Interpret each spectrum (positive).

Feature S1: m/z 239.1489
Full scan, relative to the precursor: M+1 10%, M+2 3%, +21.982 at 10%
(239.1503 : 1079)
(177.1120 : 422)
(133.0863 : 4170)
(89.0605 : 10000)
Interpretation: The ion is C10H23O6+. Class: Organooxygen compounds. Possibly formed in the source. Confidence 1.00. It comes off at 0.5 min. Energy setting: 40.
Assigned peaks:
  239.1503 = C10H23O6+ (precursor)
  133.0863 = C6H13O3+
  89.0605 = C4H9O2+

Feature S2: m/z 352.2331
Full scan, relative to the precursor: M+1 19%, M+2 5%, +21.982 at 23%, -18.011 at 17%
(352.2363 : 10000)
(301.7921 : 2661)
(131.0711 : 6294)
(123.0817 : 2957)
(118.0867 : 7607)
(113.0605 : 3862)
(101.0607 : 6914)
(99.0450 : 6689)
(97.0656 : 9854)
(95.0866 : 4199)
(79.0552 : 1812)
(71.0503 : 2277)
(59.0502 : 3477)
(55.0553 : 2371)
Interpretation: The ion is C16H34NO7+. Confidence 0.98. It comes off at 0.5 min. Energy setting: 40.
Assigned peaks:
  352.2363 = C16H34NO7+ (precursor)
  131.0711 = C6H11O3+
  123.0817 = C8H11O+
  113.0605 = C6H9O2+
  101.0607 = C5H9O2+
  99.0450 = C5H7O2+
  97.0656 = C6H9O+
  95.0866 = C7H11+
  79.0552 = C6H7+
  71.0503 = C4H7O+
  59.0502 = C3H7O+
  55.0553 = C4H7+

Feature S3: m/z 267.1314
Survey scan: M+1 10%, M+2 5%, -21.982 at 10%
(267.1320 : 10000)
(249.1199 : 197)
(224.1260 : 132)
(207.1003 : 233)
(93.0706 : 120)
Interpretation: The ion is C11H20N2NaO4+. Confidence 0.93. It comes off at 0.4 min. Energy setting: 40.
Assigned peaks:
  267.1320 = C11H20N2NaO4+ (precursor)
  207.1003 = C10H16NaO3+
  93.0706 = C7H9+

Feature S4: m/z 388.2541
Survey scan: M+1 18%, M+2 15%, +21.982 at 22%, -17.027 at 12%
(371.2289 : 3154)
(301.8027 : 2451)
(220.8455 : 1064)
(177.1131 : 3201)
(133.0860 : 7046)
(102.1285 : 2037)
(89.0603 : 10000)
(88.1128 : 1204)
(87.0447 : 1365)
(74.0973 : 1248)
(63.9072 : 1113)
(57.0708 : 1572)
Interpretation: The ion is C16H38NO9+. Class: Organooxygen compounds. Confidence 1.00. It comes off at 0.4 min. Energy setting: 40.
Assigned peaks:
  371.2289 = C16H35O9+
  177.1131 = C8H17O4+
  133.0860 = C6H13O3+
  89.0603 = C4H9O2+
  87.0447 = C4H7O2+
  57.0708 = C4H9+

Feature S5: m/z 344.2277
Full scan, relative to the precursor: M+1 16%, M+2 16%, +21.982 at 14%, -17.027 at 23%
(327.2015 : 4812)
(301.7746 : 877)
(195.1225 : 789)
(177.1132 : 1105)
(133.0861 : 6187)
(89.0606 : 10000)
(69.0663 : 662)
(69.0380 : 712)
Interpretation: [M+NH4]+ of C14H30O8: heptaethylene glycol, OCCOCCOCCOCCOCCOCCOCCO. Class: Organooxygen compounds. Confidence 0.94. It comes off at 0.4 min. Energy setting: 40.
Structure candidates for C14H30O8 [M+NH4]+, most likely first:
  94% heptaethylene glycol, OCCOCCOCCOCCOCCOCCOCCO
  6% not listed
Assigned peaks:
  177.1132 = C8H17O4+ (piece *CCOCCOCCOCCO)
  133.0861 = C6H13O3+ (piece *CCOCCOCCO)
  89.0606 = C4H9O2+ (piece *CCOCCO)

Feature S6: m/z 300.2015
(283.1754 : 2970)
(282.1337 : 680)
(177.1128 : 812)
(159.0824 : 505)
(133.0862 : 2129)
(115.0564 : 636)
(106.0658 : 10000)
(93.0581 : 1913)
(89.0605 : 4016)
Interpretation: The ion is C12H30NO7+. Class: Organooxygen compounds. Confidence 0.98. It comes off at 0.4 min. Energy setting: 40.
Assigned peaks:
  159.0824 = C11H11O+
  133.0862 = C6H13O3+
  89.0605 = C4H9O2+

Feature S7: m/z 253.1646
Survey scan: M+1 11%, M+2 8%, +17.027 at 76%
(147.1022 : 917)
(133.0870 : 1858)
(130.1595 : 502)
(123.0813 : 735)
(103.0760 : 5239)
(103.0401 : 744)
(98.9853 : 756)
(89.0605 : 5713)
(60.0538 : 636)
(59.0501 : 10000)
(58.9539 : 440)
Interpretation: Ion C11H25O6+, likely [M+H]+ of C11H24O6; structure open. Class: Organooxygen compounds. Confidence 0.94. It comes off at 0.5 min. Energy setting: 40.
Structure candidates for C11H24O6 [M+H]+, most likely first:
  9% 2,5,8,11,14-Pentaoxahexadecan-16-ol, COCCOCCOCCOCCOCCO
  3% COCCOCCOCOCCOCCOC
  88% not listed
Assigned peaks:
  147.1022 = C7H15O3+
  133.0870 = C6H13O3+
  123.0813 = C8H11O+
  103.0760 = C5H11O2+
  103.0401 = C4H7O3+
  89.0605 = C4H9O2+
  59.0501 = C3H7O+

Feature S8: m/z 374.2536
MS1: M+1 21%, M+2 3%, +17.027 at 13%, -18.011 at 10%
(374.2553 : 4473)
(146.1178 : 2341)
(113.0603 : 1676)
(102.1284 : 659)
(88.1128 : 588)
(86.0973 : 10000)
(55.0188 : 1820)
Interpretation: The ion is C19H36NO6+. Another ion of the same compound would help confirm this. Confidence 0.92. It comes off at 0.5 min. Energy setting: 40.
Assigned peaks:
  374.2553 = C19H36NO6+ (precursor)
  146.1178 = C7H16NO2+
  113.0603 = C6H9O2+
  102.1284 = C6H16N+
  88.1128 = C5H14N+
  86.0973 = C5H12N+
  55.0188 = C3H3O+

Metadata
Acquired on: Thermo Q Exactive HF hybrid Orbitrap
Run type: blank
Data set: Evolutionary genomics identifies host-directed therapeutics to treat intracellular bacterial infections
